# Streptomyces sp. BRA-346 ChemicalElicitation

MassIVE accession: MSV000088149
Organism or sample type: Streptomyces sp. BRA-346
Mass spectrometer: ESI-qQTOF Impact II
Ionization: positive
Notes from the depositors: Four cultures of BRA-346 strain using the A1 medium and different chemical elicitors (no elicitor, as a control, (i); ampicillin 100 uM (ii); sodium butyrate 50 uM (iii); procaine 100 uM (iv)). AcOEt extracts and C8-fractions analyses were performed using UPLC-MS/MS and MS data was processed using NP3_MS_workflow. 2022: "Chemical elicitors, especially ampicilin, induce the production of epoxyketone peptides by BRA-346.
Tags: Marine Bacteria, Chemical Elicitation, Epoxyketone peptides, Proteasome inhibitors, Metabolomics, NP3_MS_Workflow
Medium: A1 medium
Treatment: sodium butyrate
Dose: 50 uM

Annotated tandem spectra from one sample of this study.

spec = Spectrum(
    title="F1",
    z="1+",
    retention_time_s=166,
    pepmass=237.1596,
    peaks=[(65.039, 16), (72.082, 24, "C4H10N+ (piece *N(CC)CC)"), (89.041, 11), (92.049, 193, "C6H6N+ loss of C7H15NO2"), (100.112, 659, "C6H14N+ loss of C7H7NO2"), (101.116, 40), (110.060, 42), (120.045, 999, "C7H6NO+ (piece *C(=O)c1ccc(N)cc1)"), (121.048, 39), (130.064, 11), (161.070, 27), (163.088, 13), (164.071, 329, "C9H10NO2+ (piece *CCOC(=O)c1ccc(N)cc1)"), (165.074, 36), (237.163, 18)]
)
[M+H]+, C13H20N2O2, CCN(CC)CCOC(=O)c1ccc(N)cc1, Procaine [level 2]

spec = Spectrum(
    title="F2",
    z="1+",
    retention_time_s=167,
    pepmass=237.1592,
    peaks=[(65.038, 20), (72.080, 33, "C4H10N+ (piece *N(CC)CC)"), (92.050, 165, "C6H6N+ loss of C7H15NO2"), (100.112, 762, "C6H14N+ loss of C7H7NO2"), (101.115, 43), (110.060, 34), (120.045, 999, "C7H6NO+ (piece *C(=O)c1ccc(N)cc1)"), (121.047, 58), (161.075, 11), (164.071, 290, "C9H10NO2+ (piece *CCOC(=O)c1ccc(N)cc1)"), (165.075, 19), (237.161, 15, "C13H21N2O2+ precursor")]
)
Neutral formula C13H20N2O2 ([M+H]+); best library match Procaine, SMILES c1cc(N)ccc1C(=O)OCCN(CC)CC. No standard was run, so an isomer is possible.

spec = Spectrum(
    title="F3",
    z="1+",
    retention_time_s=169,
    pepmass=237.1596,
    peaks=[(65.039, 21), (72.081, 25, "C4H10N+ (piece *N(CC)CC)"), (92.049, 157, "C6H6N+ loss of C7H15NO2"), (93.055, 16), (100.112, 752, "C6H14N+ loss of C7H7NO2"), (101.115, 25), (110.060, 30), (120.044, 999, "C7H6NO+ (piece *C(=O)c1ccc(N)cc1)"), (121.049, 42), (160.078, 19), (164.071, 277, "C9H10NO2+ (piece *CCOC(=O)c1ccc(N)cc1)"), (165.075, 25), (237.159, 28, "C13H21N2O2+ precursor")]
)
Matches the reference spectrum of Procaine. Formula C13H20N2O2, ion [M+H]+, structure CCN(CC)CCOC(=O)c1ccc(N)cc1.

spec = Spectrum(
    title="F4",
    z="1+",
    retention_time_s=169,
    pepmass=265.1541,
    peaks=[(65.038, 24), (72.081, 43, "C4H10N+ loss of C10H11NO3"), (81.045, 25), (92.050, 217, "C6H6N+ loss of C8H15NO3"), (100.112, 999, "C6H14N+ loss of C8H7NO3"), (101.115, 32), (110.059, 33), (120.045, 246, "C7H6NO+ loss of C7H15NO2"), (121.029, 246, "C7H5O2+ loss of C7H16N2O"), (122.072, 77), (123.080, 66, "C8H11O+ loss of C6H10N2O2"), (130.064, 41, "C9H8N+ loss of C5H13NO3"), (148.039, 527, "C8H6NO2+ loss of C6H15NO"), (192.065, 699, "C10H10NO3+ loss of C4H11N"), (193.069, 75), (265.154, 77, "C14H21N2O3+ precursor")]
)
Composition C14H21N2O3+; not identified further. Class: Benzene and substituted derivatives.

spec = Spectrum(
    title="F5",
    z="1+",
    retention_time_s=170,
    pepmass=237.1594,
    peaks=[(65.038, 18), (72.080, 20, "C4H10N+ (piece *N(CC)CC)"), (92.050, 198, "C6H6N+ loss of C7H15NO2"), (100.112, 752, "C6H14N+ loss of C7H7NO2"), (101.116, 34), (110.059, 37), (117.061, 17), (120.044, 999, "C7H6NO+ (piece *C(=O)c1ccc(N)cc1)"), (121.048, 77), (158.061, 19), (164.071, 321, "C9H10NO2+ (piece *CCOC(=O)c1ccc(N)cc1)"), (165.073, 35), (221.132, 33), (237.160, 16, "C13H21N2O2+ precursor")]
)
Neutral formula C13H20N2O2 ([M+H]+); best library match Procaine, SMILES c1(N)ccc(C(=O)OCCN(CC)CC)cc1.

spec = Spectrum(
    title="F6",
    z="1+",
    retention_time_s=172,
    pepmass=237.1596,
    peaks=[(65.040, 28), (72.080, 45, "C4H10N+ (piece *N(CC)CC)"), (92.049, 183, "C6H6N+ loss of C7H15NO2"), (100.112, 739, "C6H14N+ loss of C7H7NO2"), (101.115, 41), (110.060, 50), (120.044, 999, "C7H6NO+ (piece *C(=O)c1ccc(N)cc1)"), (121.049, 58), (164.070, 279, "C9H10NO2+ (piece *CCOC(=O)c1ccc(N)cc1)"), (165.073, 28), (221.129, 23)]
)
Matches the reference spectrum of Procaine. Formula C13H20N2O2, ion [M+H]+, structure CCN(CC)CCOC(=O)c1ccc(N)cc1.

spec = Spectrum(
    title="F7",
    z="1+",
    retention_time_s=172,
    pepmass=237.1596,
    peaks=[(65.039, 14), (72.080, 25), (92.049, 167, "C6H6N+ loss of C7H15NO2"), (100.112, 639, "C6H14N+ loss of C7H7NO2"), (101.115, 16), (110.060, 42), (120.045, 999, "C7H6NO+ (piece *C(=O)c1ccc(N)cc1)"), (121.048, 62), (164.071, 289, "C9H10NO2+ (piece *CCOC(=O)c1ccc(N)cc1)"), (165.077, 20), (209.094, 14), (221.130, 18), (237.158, 23, "C13H21N2O2+ precursor")]
)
Procaine, C13H20N2O2, [M+H]+, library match (level 2). SMILES CCN(CC)CCOC(=O)c1ccc(N)cc1

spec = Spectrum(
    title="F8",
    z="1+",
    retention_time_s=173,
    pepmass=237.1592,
    peaks=[(65.038, 25), (72.082, 18), (92.050, 204, "C6H6N+ loss of C7H15NO2"), (100.112, 733, "C6H14N+ loss of C7H7NO2"), (101.117, 24), (110.061, 20), (120.045, 999, "C7H6NO+ (piece *C(=O)c1ccc(N)cc1)"), (121.048, 50), (164.070, 300, "C9H10NO2+ (piece *CCOC(=O)c1ccc(N)cc1)"), (165.075, 37), (237.158, 17, "C13H21N2O2+ precursor")]
)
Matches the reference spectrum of Procaine. Formula C13H20N2O2, ion [M+H]+, structure CCN(CC)CCOC(=O)c1ccc(N)cc1.

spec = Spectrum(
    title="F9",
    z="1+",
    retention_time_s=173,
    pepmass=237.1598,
    peaks=[(65.038, 17), (72.081, 11, "C4H10N+ (piece *N(CC)CC)"), (92.049, 172, "C6H6N+ loss of C7H15NO2"), (93.046, 10), (100.112, 722, "C6H14N+ loss of C7H7NO2"), (101.117, 42), (110.061, 22), (120.045, 999, "C7H6NO+ (piece *C(=O)c1ccc(N)cc1)"), (121.048, 62), (144.079, 16), (164.071, 390, "C9H10NO2+ (piece *CCOC(=O)c1ccc(N)cc1)"), (165.074, 22), (168.963, 12), (237.161, 32, "C13H21N2O2+ precursor")]
)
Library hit: Procaine; C13H20N2O2; [M+H]+; CCN(CC)CCOC(=O)c1ccc(N)cc1. No standard was run, so an isomer is possible.

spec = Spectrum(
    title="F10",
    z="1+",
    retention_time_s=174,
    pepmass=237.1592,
    peaks=[(72.081, 41, "C4H10N+ (piece *N(CC)CC)"), (92.050, 170, "C6H6N+ loss of C7H15NO2"), (93.054, 13), (100.112, 767, "C6H14N+ loss of C7H7NO2"), (101.116, 39), (110.059, 38), (120.045, 999, "C7H6NO+ (piece *C(=O)c1ccc(N)cc1)"), (121.048, 55), (164.071, 420, "C9H10NO2+ (piece *CCOC(=O)c1ccc(N)cc1)"), (165.077, 25), (237.159, 32, "C13H21N2O2+ precursor")]
)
Neutral formula C13H20N2O2 ([M+H]+); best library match Procaine, SMILES CCN(CC)CCOC(=O)c1ccc(N)cc1.

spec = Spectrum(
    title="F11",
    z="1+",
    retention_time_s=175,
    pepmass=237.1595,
    peaks=[(44.049, 14), (65.039, 18), (72.081, 29, "C4H10N+ (piece *N(CC)CC)"), (92.049, 202, "C6H6N+ loss of C7H15NO2"), (93.051, 11), (94.068, 12), (100.112, 838, "C6H14N+ loss of C7H7NO2"), (101.114, 27), (110.059, 27), (120.044, 999, "C7H6NO+ (piece *C(=O)c1ccc(N)cc1)"), (121.048, 67), (130.067, 11), (158.063, 13), (164.071, 418, "C9H10NO2+ (piece *CCOC(=O)c1ccc(N)cc1)"), (165.074, 39), (237.157, 24, "C13H21N2O2+ precursor")]
)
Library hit: Procaine; C13H20N2O2; [M+H]+; CCN(CC)CCOC(=O)c1ccc(N)cc1. No standard was run, so an isomer is possible.

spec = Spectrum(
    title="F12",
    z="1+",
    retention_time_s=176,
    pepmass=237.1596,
    peaks=[(44.049, 19), (65.038, 18), (72.080, 18, "C4H10N+ (piece *N(CC)CC)"), (92.049, 180, "C6H6N+ loss of C7H15NO2"), (100.112, 824, "C6H14N+ loss of C7H7NO2"), (101.116, 48), (110.058, 19), (120.044, 999, "C7H6NO+ (piece *C(=O)c1ccc(N)cc1)"), (121.047, 43), (164.070, 425, "C9H10NO2+ (piece *CCOC(=O)c1ccc(N)cc1)"), (165.074, 12), (237.156, 23)]
)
Procaine, C13H20N2O2, [M+H]+, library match (level 2). SMILES CCN(CC)CCOC(=O)c1ccc(N)cc1
